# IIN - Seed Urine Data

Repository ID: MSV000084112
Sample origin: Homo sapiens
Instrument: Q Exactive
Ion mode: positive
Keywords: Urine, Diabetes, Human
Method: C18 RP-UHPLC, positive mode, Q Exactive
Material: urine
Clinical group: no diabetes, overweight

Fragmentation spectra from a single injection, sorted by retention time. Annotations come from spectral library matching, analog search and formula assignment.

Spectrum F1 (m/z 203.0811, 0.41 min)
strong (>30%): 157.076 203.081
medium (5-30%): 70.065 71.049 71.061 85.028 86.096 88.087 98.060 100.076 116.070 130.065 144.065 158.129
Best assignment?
Composition C11H11N2O2+; not identified further.
Peaks: 71.049 = C4H7O+ | 71.061 = C3H7N2+ | 85.028 = C4H5O2+ | 98.060 = C5H8NO+ | 130.065 = C9H8N+ (loss of C2H3NO2) | 157.076 = C10H9N2+ (loss of CH2O2) | 203.081 = C11H11N2O2+ (precursor)

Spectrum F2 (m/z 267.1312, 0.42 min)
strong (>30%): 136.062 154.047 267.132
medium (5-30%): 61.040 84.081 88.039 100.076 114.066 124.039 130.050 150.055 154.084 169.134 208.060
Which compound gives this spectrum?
C11H20N2NaO4+; most likely C11H20N2O4 as [M+Na]+. No structure assigned.
Peaks: 84.081 = C5H10N+ | 88.039 = C3H6NO2+ | 100.076 = C5H10NO+ | 124.039 = C6H6NO2+ | 130.050 = C5H8NO3+ | 150.055 = C8H8NO2+ | 154.047 = C5H9NNaO3+ | 154.084 = C6H13NNaO2+ | 169.134 = C9H17N2O+ (loss of C2H3NaO3) | 267.132 = C11H20N2NaO4+ (precursor)

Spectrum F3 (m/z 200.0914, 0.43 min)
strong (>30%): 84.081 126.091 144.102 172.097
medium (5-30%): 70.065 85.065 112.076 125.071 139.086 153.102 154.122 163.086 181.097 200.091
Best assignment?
Composition C9H14NO4+; not identified further.
Peaks: 70.065 = C4H8N+ | 84.081 = C5H10N+ | 85.065 = C5H9O+ | 112.076 = C6H10NO+ (loss of C3H4O3) | 126.091 = C7H12NO+ (loss of C2H2O3) | 144.102 = C7H14NO2+ (loss of C2O2) | 172.097 = C8H14NO3+ (loss of CO) | 200.091 = C9H14NO4+ (precursor)
Possible structures for C9H13NO4 [M+H]+ (probability): 1-(2-oxopropanoyl)piperidine-2-carboxylic acid, CC(=O)C(=O)N1CCCCC1C(=O)O: 0.16 | something else: 0.84

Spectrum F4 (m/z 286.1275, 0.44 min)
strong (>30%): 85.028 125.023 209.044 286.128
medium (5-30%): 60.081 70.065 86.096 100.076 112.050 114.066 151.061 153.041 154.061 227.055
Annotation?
Composition C13H20NO6+; not identified further.
Peaks: 60.081 = C3H10N+ | 70.065 = C4H8N+ | 85.028 = C4H5O2+ | 86.096 = C5H12N+ | 100.076 = C5H10NO+ | 125.023 = C6H5O3+ | 209.044 = C10H9O5+ (loss of C3H11NO) | 227.055 = C10H11O6+ (loss of C3H9N) | 286.128 = C13H20NO6+ (precursor)

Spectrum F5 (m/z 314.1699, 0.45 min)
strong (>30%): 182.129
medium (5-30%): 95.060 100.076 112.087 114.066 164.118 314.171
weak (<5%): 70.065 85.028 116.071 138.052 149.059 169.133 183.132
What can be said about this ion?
C14H24N3O5+; most likely C14H23N3O5 as [M+H]+. No structure assigned.
Peaks: 95.060 = C5H7N2+ | 100.076 = C5H10NO+ | 112.087 = C5H10N3+ | 114.066 = C4H8N3O+ | 164.118 = C9H14N3+ | 182.129 = C9H16N3O+ | 314.171 = C14H24N3O5+ (precursor)

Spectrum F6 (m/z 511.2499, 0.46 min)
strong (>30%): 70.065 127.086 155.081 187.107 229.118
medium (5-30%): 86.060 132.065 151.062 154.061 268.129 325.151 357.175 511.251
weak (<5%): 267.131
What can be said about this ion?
C22H35N6O8+; most likely C22H34N6O8 as [M+H]+. No structure assigned. Likely class: Polypeptides.
Peaks: 70.065 = C4H8N+ | 86.060 = C4H8NO+ | 127.086 = C6H11N2O+ | 132.065 = C5H10NO3+ | 151.062 = C6H7N4O+ | 154.061 = C6H8N3O2+ | 155.081 = C7H11N2O2+ | 187.107 = C8H15N2O3+ | 229.118 = C10H17N2O4+ | 268.129 = C12H18N3O4+ | 325.151 = C14H21N4O5+ | 357.175 = C15H25N4O6+ | 511.251 = C22H35N6O8+ (precursor)
Possible structures for C22H34N6O8 [M+H]+ (probability): CC(NC(=O)C1CCCN1C(=O)CN)C(=O)NCC(=O)N1CCCC1C(=O)N1CC(O)CC1C(=O)O (in silico): 0.11 | something else: 0.89

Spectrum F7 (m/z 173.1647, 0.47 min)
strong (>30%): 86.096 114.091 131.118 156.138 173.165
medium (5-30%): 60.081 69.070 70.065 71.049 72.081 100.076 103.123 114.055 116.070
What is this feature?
C9H21N2O+; most likely C9H20N2O as [M+H]+. No structure assigned.
Peaks: 60.081 = C3H10N+ | 69.070 = C5H9+ | 70.065 = C4H8N+ | 71.049 = C4H7O+ | 72.081 = C4H10N+ | 86.096 = C5H12N+ (loss of C4H9NO) | 100.076 = C5H10NO+ (loss of C4H11N) | 103.123 = C5H15N2+ (loss of C4H6O) | 114.091 = C6H12NO+ (loss of C3H9N) | 131.118 = C6H15N2O+ (loss of C3H6) | 156.138 = C9H18NO+ (loss of NH3) | 173.165 = C9H21N2O+ (precursor)
Possible structures for C9H20N2O [M+H]+ (probability): N-(5-aminopentyl)butanamide, CCCC(=O)NCCCCCN (in silico): 0.10 | N-(5-aminopentyl)-2-methylpropanamide, CC(C)C(=O)NCCCCCN: 0.09 | something else: 0.81

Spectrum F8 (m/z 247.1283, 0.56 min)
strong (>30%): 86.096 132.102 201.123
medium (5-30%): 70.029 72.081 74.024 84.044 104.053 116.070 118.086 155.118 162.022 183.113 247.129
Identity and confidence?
C10H19N2O5+; most likely C10H18N2O5 as [M+H]+. No structure assigned.
Peaks: 70.029 = C3H4NO+ | 72.081 = C4H10N+ | 74.024 = C2H4NO2+ | 84.044 = C4H6NO+ | 86.096 = C5H12N+ | 116.070 = C5H10NO2+ | 118.086 = C5H12NO2+ | 132.102 = C6H14NO2+ | 155.118 = C8H15N2O+ (loss of C2H4O4) | 183.113 = C9H15N2O2+ (loss of CH2O2 + H2O) | 201.123 = C9H17N2O3+ (loss of CH2O2) | 247.129 = C10H19N2O5+ (precursor)
Possible structures for C10H18N2O5 [M+H]+ (probability): beta-Aspartylleucine, CC(C)CC(NC(=O)CC(N)C(=O)O)C(=O)O: 0.43 | Asp-Ile, CCC(C)C(NC(=O)C(N)CC(=O)O)C(=O)O: 0.03 | something else: 0.54

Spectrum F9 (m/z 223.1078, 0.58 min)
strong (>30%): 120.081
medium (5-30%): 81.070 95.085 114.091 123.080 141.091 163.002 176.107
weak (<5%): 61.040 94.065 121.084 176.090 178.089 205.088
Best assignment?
C11H15N2O3+; most likely C11H14N2O3 as [M+H]+. No structure assigned.
Peaks: 81.070 = C6H9+ | 94.065 = C6H8N+ | 95.085 = C7H11+ | 114.091 = C6H12NO+ | 120.081 = C8H10N+ | 123.080 = C8H11O+ | 141.091 = C8H13O2+ (loss of C3H2N2O)

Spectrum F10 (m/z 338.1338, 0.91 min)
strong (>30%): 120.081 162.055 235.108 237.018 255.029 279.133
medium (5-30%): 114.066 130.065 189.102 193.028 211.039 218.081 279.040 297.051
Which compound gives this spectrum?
C15H20N3O6+; most likely C15H19N3O6 as [M+H]+. No structure assigned.
Peaks: 114.066 = C4H8N3O+ | 120.081 = C8H10N+ | 130.065 = C9H8N+ | 162.055 = C9H8NO2+ | 189.102 = C11H13N2O+ | 211.039 = C13H7O3+ | 218.081 = C12H12NO3+ | 235.108 = C12H15N2O3+ | 279.133 = C14H19N2O4+ (loss of CHNO2)
Possible structures for C15H19N3O6 [M+H]+ (probability): Asp-Phe-Gly, NC(CC(=O)O)C(=O)NC(Cc1ccccc1)C(=O)NCC(=O)O: 0.09 | NC(CC(=O)NC(Cc1ccccc1)C(=O)NCC(=O)O)C(=O)O (in silico): 0.04 | something else: 0.87

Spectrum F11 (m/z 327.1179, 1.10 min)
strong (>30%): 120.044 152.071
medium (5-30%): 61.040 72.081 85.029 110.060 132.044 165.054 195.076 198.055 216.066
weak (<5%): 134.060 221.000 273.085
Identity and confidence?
C14H19N2O7+; most likely C14H18N2O7 as [M+H]+. No structure assigned.
Peaks: 72.081 = C4H10N+ | 85.029 = C4H5O2+ | 110.060 = C6H8NO+ | 120.044 = C7H6NO+ | 132.044 = C8H6NO+ | 134.060 = C8H8NO+ | 152.071 = C8H10NO2+ | 165.054 = C9H9O3+ | 195.076 = C9H11N2O3+ | 198.055 = C12H8NO2+ | 216.066 = C12H10NO3+

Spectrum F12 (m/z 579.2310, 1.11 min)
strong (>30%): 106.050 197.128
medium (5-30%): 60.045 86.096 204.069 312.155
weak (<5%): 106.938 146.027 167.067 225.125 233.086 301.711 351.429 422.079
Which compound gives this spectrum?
Level 4: C32H32F2N2O6 | [M+H]+.
Peaks: 60.045 = C2H6NO+ | 86.096 = C5H12N+ | 106.050 = C3H8NO3+ | 146.027 = C2H6F2NO4+ | 197.128 = C10H17N2O2+ | 225.125 = C8H18FN2O4+ | 312.155 = C20H20F2N+

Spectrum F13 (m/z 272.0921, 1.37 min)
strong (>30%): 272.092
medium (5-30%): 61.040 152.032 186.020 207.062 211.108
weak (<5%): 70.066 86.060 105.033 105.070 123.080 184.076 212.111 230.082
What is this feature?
C10H19NNaO4S+; most likely C10H19NO4S as [M+Na]+. No structure assigned.
Peaks: 70.066 = C4H8N+ | 86.060 = C4H8NO+ | 105.033 = C7H5O+ | 105.070 = C8H9+ | 123.080 = C8H11O+ | 152.032 = C5H7NNaO3+ | 184.076 = C7H15NNaOS+ (loss of C3H4O3) | 186.020 = C5H9NNaO3S+ (loss of C5H10O) | 230.082 = C8H17NNaO3S+ (loss of C2H2O) | 272.092 = C10H19NNaO4S+ (precursor)
Possible structures for C10H19NO4S [M+Na]+ (probability): N-acetylfelinine*, CC(=O)NC(CSC(C)(C)CCO)C(=O)O: 0.38 | something else: 0.62

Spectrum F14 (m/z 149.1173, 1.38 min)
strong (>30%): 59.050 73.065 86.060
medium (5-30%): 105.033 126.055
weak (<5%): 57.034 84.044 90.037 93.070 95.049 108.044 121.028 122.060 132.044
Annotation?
C7H17O3+; most likely C7H16O3 as [M+H]+. No structure assigned. Likely class: Organooxygen compounds.
Peaks: 57.034 = C3H5O+ (loss of C4H12O2) | 59.050 = C3H7O+ (loss of C4H10O2) | 73.065 = C4H9O+ (loss of C3H8O2)

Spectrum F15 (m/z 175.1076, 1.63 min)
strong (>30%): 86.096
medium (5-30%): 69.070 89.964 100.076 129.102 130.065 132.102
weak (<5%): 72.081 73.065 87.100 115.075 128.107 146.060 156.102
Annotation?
C7H15N2O3+; most likely C7H14N2O3 as [M+H]+. No structure assigned.
Peaks: 69.070 = C5H9+ | 86.096 = C5H12N+ (loss of C2H3NO3) | 100.076 = C5H10NO+ (loss of C2H5NO2) | 129.102 = C6H13N2O+ (loss of CH2O2) | 132.102 = C6H14NO2+ (loss of HNCO)
Possible structures for C7H14N2O3 [M+H]+ (probability): 2-(carbamoylamino)-3-methylpentanoic acid, CCC(C)C(NC(N)=O)C(=O)O: 0.40 | CC(C)CC(NC(N)=O)C(=O)O: 0.04 | something else: 0.56

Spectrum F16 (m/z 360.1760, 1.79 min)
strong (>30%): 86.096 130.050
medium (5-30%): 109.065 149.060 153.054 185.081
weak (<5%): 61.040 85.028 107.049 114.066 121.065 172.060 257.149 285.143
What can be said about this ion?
C15H26N3O7+; most likely C15H25N3O7 as [M+H]+. No structure assigned.
Peaks: 85.028 = C4H5O2+ | 86.096 = C5H12N+ | 109.065 = C7H9O+ | 114.066 = C4H8N3O+ | 121.065 = C8H9O+ | 130.050 = C5H8NO3+ | 149.060 = C9H9O2+ | 153.054 = C8H9O3+ | 172.060 = C7H10NO4+ | 185.081 = C9H13O4+ | 257.149 = C12H21N2O4+
Possible structures for C15H25N3O7 [M+H]+ (probability): CC(=O)NC(CCC(=O)NC(CC(C)C)C(=O)NCC(=O)O)C(=O)O (in silico): 0.12 | something else: 0.88

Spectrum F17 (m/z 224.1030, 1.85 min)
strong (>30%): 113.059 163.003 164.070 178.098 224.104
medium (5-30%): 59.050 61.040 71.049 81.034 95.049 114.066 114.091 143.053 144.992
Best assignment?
Tentative composition C10H14N3O3+.
Peaks: 59.050 = C3H7O+ | 71.049 = C4H7O+ | 81.034 = C5H5O+ | 95.049 = C6H7O+ | 113.059 = C6H9O2+ | 114.066 = C4H8N3O+ | 114.091 = C6H12NO+ | 164.070 = C9H10NO2+ (loss of CH4N2O) | 178.098 = C9H12N3O+ (loss of CH2O2) | 224.104 = C10H14N3O3+ (precursor)

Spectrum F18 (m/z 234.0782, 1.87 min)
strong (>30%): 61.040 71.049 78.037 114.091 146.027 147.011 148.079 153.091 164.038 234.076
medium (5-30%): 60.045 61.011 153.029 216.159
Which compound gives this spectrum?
C9H16NO4S+; most likely C9H15NO4S as [M+H]+. No structure assigned.
Peaks: 60.045 = C2H6NO+ | 61.011 = C2H5S+ | 71.049 = C4H7O+ | 78.037 = C2H8NS+ | 114.091 = C6H12NO+ | 146.027 = C5H8NO2S+ (loss of C4H8O2) | 147.011 = C5H7O3S+ (loss of C4H9NO) | 148.079 = C6H14NOS+ (loss of C3H2O3) | 153.091 = C9H13O2+ (loss of H3NO2S) | 164.038 = C5H10NO3S+ (loss of C4H6O)
Possible structures for C9H15NO4S [M+H]+ (probability): CC(C)C(=O)NCCSC(=O)CC(=O)O: 0.26 | CCCC(=O)NCCSC(=O)CC(=O)O (in silico): 0.03 | something else: 0.71

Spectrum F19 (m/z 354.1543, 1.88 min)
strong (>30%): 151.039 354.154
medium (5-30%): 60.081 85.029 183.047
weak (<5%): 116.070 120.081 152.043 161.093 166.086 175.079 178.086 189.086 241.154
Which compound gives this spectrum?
Composition C17H24NO7+; not identified further.
Peaks: 60.081 = C3H10N+ | 85.029 = C4H5O2+ | 151.039 = C8H7O3+ | 354.154 = C17H24NO7+ (precursor)

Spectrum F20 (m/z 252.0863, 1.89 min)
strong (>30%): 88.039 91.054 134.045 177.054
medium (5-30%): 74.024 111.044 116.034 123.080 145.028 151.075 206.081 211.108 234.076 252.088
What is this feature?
Level 3: C12H13NO5 | [M+H]+ | Phenylacetylaspartic acid or isomer | O=C(O)CC(NC(=O)Cc1ccccc1)C(=O)O.
Peaks: 74.024 = C2H4NO2+ | 88.039 = C3H6NO2+ | 91.054 = C7H7+ | 116.034 = C4H6NO3+ | 134.045 = C4H8NO4+ | 206.081 = C11H12NO3+ (loss of CH2O2) | 234.076 = C12H12NO4+ (loss of H2O) | 252.088 = C12H14NO5+ (precursor)

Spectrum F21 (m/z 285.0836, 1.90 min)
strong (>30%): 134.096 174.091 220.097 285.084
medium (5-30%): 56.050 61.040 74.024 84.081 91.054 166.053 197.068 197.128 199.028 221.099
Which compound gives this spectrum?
C13H14N2NaO4+; most likely C13H14N2O4 as [M+Na]+. No structure assigned. Another ion of the same compound would help confirm this.
Peaks: 56.050 = C3H6N+ | 74.024 = C2H4NO2+ | 84.081 = C5H10N+ | 91.054 = C7H7+ | 134.096 = C9H12N+ | 166.053 = C11H6N2+• | 174.091 = C11H12NO+ | 197.068 = C10H10N2NaO+ (loss of C3H4O3) | 220.097 = C12H14NO3+ (loss of CNNaO) | 285.084 = C13H14N2NaO4+ (precursor)

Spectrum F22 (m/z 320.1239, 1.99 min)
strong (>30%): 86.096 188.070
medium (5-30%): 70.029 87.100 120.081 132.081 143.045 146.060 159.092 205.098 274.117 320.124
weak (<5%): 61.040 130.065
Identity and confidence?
C15H18N3O5+; most likely C15H17N3O5 as [M+H]+. No structure assigned.
Peaks: 70.029 = C3H4NO+ | 86.096 = C5H12N+ | 120.081 = C8H10N+ | 130.065 = C9H8N+ | 132.081 = C9H10N+ | 143.045 = C5H7N2O3+ | 146.060 = C9H8NO+ | 159.092 = C10H11N2+ | 188.070 = C11H10NO2+ | 205.098 = C11H13N2O2+ | 274.117 = C14H16N3O3+ (loss of CH2O2) | 320.124 = C15H18N3O5+ (precursor)
Possible structures for C15H17N3O5 [M+H]+ (probability): aspartyltryptophan, NC(CC(=O)O)C(=O)NC(Cc1c[nH]c2ccccc12)C(=O)O: 0.44 | something else: 0.56

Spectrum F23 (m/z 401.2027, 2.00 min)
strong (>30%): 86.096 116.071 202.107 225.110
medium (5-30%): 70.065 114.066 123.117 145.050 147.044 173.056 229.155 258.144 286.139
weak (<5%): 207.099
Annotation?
C17H29N4O7+; most likely C17H28N4O7 as [M+H]+. No structure assigned.
Peaks: 70.065 = C4H8N+ | 86.096 = C5H12N+ | 114.066 = C4H8N3O+ | 116.071 = C5H10NO2+ | 123.117 = C9H15+ | 145.050 = C6H9O4+ | 147.044 = C9H7O2+ | 173.056 = C6H9N2O4+ | 202.107 = C9H16NO4+ | 229.155 = C11H21N2O3+ | 258.144 = C11H20N3O4+ | 286.139 = C12H20N3O5+

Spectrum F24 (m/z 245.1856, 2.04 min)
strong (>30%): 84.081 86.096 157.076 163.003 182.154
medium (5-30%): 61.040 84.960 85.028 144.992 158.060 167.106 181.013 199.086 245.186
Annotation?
C12H25N2O3+; most likely C12H24N2O3 as [M+H]+. No structure assigned.
Peaks: 84.081 = C5H10N+ | 85.028 = C4H5O2+ | 86.096 = C5H12N+ | 167.106 = C10H15O2+ (loss of C2H10N2O) | 182.154 = C11H20NO+ (loss of CH5NO2) | 245.186 = C12H25N2O3+ (precursor)

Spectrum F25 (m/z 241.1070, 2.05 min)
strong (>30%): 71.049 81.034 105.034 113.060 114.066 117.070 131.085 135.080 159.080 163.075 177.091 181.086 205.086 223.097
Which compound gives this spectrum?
Composition C12H17O5+; not identified further.
Peaks: 71.049 = C4H7O+ | 81.034 = C5H5O+ | 105.034 = C7H5O+ | 113.060 = C6H9O2+ | 117.070 = C9H9+ | 131.085 = C10H11+ | 135.080 = C9H11O+ | 159.080 = C11H11O+ (loss of CH6O4) | 163.075 = C10H11O2+ (loss of C2H6O3) | 177.091 = C11H13O2+ (loss of CH2O2 + H2O) | 181.086 = C10H13O3+ (loss of C2H4O2) | 205.086 = C12H13O3+ (loss of 2 H2O) | 223.097 = C12H15O4+ (loss of H2O)

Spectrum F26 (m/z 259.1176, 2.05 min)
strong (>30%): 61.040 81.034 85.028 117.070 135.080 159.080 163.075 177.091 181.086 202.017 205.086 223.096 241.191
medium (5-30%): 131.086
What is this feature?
Ion C12H19O6+; neutral C12H18O6, RDBE 4; structure open.
Peaks: 81.034 = C5H5O+ | 85.028 = C4H5O2+ | 117.070 = C9H9+ | 131.086 = C10H11+ | 135.080 = C9H11O+ | 159.080 = C11H11O+ | 163.075 = C10H11O2+ (loss of C2H8O4) | 177.091 = C11H13O2+ (loss of CH6O4) | 181.086 = C10H13O3+ (loss of C2H6O3) | 205.086 = C12H13O3+ (loss of 3 H2O) | 223.096 = C12H15O4+ (loss of 2 H2O)

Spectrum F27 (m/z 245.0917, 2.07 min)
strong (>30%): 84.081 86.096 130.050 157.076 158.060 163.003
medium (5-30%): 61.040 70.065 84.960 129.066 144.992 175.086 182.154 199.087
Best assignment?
Composition C13H13N2O3+; not identified further.
Peaks: 70.065 = C4H8N+ | 129.066 = C5H9N2O2+ | 130.050 = C5H8NO3+ | 157.076 = C10H9N2+ (loss of C3H4O3) | 158.060 = C10H8NO+ (loss of C3H5NO2) | 175.086 = C10H11N2O+ (loss of C3H2O2) | 199.087 = C12H11N2O+ (loss of CH2O2)

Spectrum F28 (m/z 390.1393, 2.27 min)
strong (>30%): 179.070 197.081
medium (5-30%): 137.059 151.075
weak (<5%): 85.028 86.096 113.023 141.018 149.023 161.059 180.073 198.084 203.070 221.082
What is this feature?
C16H24NO10+; most likely C16H20O10 as [M+NH4]+. No structure assigned.
Peaks: 137.059 = C8H9O2+ | 149.023 = C8H5O3+ | 151.075 = C9H11O2+ | 179.070 = C10H11O3+ | 197.081 = C10H13O4+

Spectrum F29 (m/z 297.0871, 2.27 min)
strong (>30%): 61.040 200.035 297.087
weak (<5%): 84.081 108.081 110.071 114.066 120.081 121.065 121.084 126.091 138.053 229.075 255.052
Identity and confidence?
C11H18N2NaO4S+; most likely C11H18N2O4S as [M+Na]+. No structure assigned. Another ion of the same compound would help confirm this.
Peaks: 84.081 = C5H10N+ | 108.081 = C7H10N+ | 120.081 = C8H10N+ | 200.035 = C6H11NNaO3S+ (loss of C5H7NO) | 297.087 = C11H18N2NaO4S+ (precursor)

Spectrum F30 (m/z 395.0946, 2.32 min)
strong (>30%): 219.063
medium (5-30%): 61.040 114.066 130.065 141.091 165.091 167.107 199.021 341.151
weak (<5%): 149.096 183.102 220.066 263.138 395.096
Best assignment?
C16H20NaO10+; most likely C16H20O10 as [M+Na]+. No structure assigned.
Peaks: 141.091 = C8H13O2+ | 165.091 = C10H13O2+ | 167.107 = C10H15O2+ | 183.102 = C10H15O3+ | 199.021 = C6H8NaO6+ | 219.063 = C10H12NaO4+ | 395.096 = C16H20NaO10+ (precursor)

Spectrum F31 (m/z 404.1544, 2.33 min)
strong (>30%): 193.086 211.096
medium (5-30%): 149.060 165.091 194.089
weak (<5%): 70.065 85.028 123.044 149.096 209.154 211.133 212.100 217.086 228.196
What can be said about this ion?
C17H26NO10+; most likely C17H22O10 as [M+NH4]+. No structure assigned.
Peaks: 85.028 = C4H5O2+ | 149.060 = C9H9O2+ | 165.091 = C10H13O2+ | 193.086 = C11H13O3+ | 211.096 = C11H15O4+ | 217.086 = C13H13O3+
Possible structures for C17H22O10 [M+NH4]+ (probability): COc1cc(CCC(=O)OC2OC(C(=O)O)C(O)C(O)C2O)cc(OC)c1 (in silico): 0.16 | 5-(3',5'-dihydroxyphenyl)-valeric acid-O-glucuronide, O=C(CCCCc1cc(O)cc(O)c1)OC1OC(C(=O)O)C(O)C(O)C1O: 0.04 | something else: 0.80

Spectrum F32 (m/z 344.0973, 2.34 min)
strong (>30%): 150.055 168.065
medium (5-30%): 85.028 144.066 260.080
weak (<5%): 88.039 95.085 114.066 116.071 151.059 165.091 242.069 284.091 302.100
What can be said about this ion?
C14H18NO9+; most likely C14H17NO9 as [M+H]+. No structure assigned.
Peaks: 85.028 = C4H5O2+ | 88.039 = C3H6NO2+ | 144.066 = C6H10NO3+ | 150.055 = C8H8NO2+ | 168.065 = C8H10NO3+

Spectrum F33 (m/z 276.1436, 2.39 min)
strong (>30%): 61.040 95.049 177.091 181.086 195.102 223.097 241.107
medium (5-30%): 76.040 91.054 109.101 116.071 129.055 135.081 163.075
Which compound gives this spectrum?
Composition C12H22NO6+; not identified further.
Peaks: 91.054 = C7H7+ | 95.049 = C6H7O+ | 109.101 = C8H13+ | 129.055 = C6H9O3+ | 135.081 = C9H11O+ | 163.075 = C10H11O2+ | 177.091 = C11H13O2+ (loss of CH9NO4) | 181.086 = C10H13O3+ (loss of C2H9NO3) | 195.102 = C11H15O3+ (loss of CH7NO3) | 223.097 = C12H15O4+ (loss of 2 H2O + NH3) | 241.107 = C12H17O5+ (loss of H2O + NH3)
